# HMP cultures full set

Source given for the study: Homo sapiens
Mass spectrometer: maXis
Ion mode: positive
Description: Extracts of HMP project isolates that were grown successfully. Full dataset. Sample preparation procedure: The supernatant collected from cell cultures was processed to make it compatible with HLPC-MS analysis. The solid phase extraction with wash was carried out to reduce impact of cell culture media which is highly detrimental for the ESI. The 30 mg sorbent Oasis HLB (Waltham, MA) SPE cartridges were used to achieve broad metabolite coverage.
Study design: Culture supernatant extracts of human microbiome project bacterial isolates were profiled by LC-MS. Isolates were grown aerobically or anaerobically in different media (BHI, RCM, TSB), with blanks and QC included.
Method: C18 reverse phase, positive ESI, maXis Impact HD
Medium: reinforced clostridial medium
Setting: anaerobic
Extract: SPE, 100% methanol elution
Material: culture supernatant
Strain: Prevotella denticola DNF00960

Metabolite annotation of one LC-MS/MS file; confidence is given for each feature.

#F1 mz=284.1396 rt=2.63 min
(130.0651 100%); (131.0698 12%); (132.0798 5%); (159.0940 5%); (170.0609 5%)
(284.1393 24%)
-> Characteristic ions: 130.0651 indolylmethyl (quinolinium). Neutral formula C16H17N3O2 ([M+H]+); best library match cyclo(L-Trp-L-Pro), SMILES O=C1NC(Cc2c[nH]c3ccccc23)C(=O)N2CCCC12. Class: Carboxylic acids and derivatives.

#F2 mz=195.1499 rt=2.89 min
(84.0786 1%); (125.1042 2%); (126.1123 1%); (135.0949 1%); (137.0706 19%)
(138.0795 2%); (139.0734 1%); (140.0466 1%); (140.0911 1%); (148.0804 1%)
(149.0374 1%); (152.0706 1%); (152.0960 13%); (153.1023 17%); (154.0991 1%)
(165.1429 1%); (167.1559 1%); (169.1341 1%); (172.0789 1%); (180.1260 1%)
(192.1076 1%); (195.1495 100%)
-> Fragment formulas: 169.1341 C9H17N2O+, 153.1023 C8H13N2O+, 137.0706 C7H9N2O+. Composition C11H19N2O+; not identified further. Estimated probability 1.00.

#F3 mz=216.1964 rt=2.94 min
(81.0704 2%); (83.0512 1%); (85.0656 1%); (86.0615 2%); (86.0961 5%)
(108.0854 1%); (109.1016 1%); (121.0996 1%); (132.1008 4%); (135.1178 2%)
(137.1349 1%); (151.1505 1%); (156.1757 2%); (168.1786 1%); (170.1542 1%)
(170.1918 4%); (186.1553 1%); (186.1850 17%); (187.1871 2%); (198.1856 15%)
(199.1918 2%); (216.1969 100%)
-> Ion C12H26NO2+, likely [M+H]+ of C12H25NO2; structure open. Estimated probability 0.93.

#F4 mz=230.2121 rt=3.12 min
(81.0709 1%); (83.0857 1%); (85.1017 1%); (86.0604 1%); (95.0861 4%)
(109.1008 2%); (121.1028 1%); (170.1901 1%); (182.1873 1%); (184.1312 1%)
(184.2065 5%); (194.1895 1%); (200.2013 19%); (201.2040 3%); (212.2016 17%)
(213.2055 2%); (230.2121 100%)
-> Fragment formulas: 212.2016 C13H26NO+, 200.2013 C12H26NO+, 184.2065 C12H26N+. Ion C13H28NO2+, likely [M+H]+ of C13H27NO2; structure open. Estimated probability 0.87.
Candidates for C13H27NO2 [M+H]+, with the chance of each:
0.14 CCCCCCCCCCC(=O)C(N)CO (in silico)
0.86 not listed

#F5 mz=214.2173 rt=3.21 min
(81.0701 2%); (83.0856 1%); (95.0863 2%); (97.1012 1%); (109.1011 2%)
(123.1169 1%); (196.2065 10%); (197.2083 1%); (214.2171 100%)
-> Ion C13H28NO+, likely [M+H]+ of C13H27NO; structure open. Estimated probability 0.99.

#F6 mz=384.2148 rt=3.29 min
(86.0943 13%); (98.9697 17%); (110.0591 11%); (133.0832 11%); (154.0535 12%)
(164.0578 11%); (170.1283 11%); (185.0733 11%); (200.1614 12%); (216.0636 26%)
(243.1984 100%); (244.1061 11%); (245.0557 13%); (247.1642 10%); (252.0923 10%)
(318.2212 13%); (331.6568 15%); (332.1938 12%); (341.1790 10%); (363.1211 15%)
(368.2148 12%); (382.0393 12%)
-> LPE 11:0, C16H34NO7P, [M+H]+; lysophosphatidylethanolamine by its class-specific fragments.

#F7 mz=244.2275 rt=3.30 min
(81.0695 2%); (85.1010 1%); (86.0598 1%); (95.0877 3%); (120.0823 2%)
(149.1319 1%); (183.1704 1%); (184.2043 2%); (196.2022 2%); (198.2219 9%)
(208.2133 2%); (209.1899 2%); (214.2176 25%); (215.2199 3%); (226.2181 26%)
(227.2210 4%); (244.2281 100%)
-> Assigned ions: 226.2181 C14H28NO+, 214.2176 C13H28NO+, 198.2219 C13H28N+. Ion C14H30NO2+, likely [M+H]+ of C14H29NO2; structure open. Estimated probability 0.84.

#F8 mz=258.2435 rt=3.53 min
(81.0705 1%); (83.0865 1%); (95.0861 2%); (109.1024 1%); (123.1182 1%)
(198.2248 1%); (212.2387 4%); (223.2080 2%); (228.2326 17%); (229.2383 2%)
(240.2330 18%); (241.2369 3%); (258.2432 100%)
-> Ion C15H32NO2+, likely [M+H]+ of C15H31NO2; structure open. Estimated probability 0.86.

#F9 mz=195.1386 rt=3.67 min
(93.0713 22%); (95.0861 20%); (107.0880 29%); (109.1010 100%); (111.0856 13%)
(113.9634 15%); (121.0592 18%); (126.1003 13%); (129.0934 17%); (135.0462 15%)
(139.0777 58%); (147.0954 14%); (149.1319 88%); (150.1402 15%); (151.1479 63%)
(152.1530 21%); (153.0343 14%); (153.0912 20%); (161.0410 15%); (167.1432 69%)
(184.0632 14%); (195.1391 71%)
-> Composition C12H19O2+; not identified further. Estimated probability 0.92.

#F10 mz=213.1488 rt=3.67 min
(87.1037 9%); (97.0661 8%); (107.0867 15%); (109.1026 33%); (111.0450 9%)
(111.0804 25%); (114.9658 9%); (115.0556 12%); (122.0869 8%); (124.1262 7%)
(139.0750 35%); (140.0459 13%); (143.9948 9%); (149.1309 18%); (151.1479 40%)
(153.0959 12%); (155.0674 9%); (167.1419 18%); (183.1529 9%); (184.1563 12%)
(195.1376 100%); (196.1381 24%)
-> Peaks explained: 195.1376 C12H19O2+, 151.1479 C11H19+, 139.0750 C8H11O2+, 109.1026 C8H13+. Ion C12H21O3+, likely [M+H]+ of C12H20O3; structure open. Estimated probability 0.92.

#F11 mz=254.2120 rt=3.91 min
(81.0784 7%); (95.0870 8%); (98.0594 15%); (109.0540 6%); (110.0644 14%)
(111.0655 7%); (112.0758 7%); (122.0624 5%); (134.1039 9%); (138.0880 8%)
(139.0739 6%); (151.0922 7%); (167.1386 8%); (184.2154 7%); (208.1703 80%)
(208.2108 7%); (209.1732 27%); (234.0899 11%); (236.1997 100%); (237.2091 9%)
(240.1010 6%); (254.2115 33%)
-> Composition C15H28NO2+; not identified further. Estimated probability 0.96.

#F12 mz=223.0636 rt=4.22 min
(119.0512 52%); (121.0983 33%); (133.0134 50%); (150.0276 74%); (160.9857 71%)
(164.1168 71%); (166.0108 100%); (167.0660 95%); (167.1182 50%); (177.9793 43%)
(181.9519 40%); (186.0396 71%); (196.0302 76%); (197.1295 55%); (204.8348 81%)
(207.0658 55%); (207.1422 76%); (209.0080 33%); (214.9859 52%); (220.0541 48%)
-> No confident match or formula.

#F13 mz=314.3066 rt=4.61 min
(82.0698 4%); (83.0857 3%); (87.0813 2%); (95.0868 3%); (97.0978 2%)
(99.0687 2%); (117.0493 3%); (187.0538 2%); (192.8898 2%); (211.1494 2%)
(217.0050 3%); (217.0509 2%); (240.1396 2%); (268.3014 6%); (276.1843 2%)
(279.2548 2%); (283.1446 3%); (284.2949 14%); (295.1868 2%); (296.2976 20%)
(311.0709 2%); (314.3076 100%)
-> Fragments: 296.2976 C19H38NO+, 284.2949 C18H38NO+. Composition C19H40NO2+; not identified further. Estimated probability 0.90.

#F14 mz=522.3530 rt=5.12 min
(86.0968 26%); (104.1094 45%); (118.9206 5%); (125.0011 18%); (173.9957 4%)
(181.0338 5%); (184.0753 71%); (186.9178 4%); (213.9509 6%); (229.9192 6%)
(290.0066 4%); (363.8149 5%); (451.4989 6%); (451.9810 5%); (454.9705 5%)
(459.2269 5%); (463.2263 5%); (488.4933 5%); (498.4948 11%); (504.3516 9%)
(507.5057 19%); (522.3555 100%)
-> Composition C26H53NO7P+; not identified further. Likely class: Glycerophospholipids. Estimated probability 0.99.
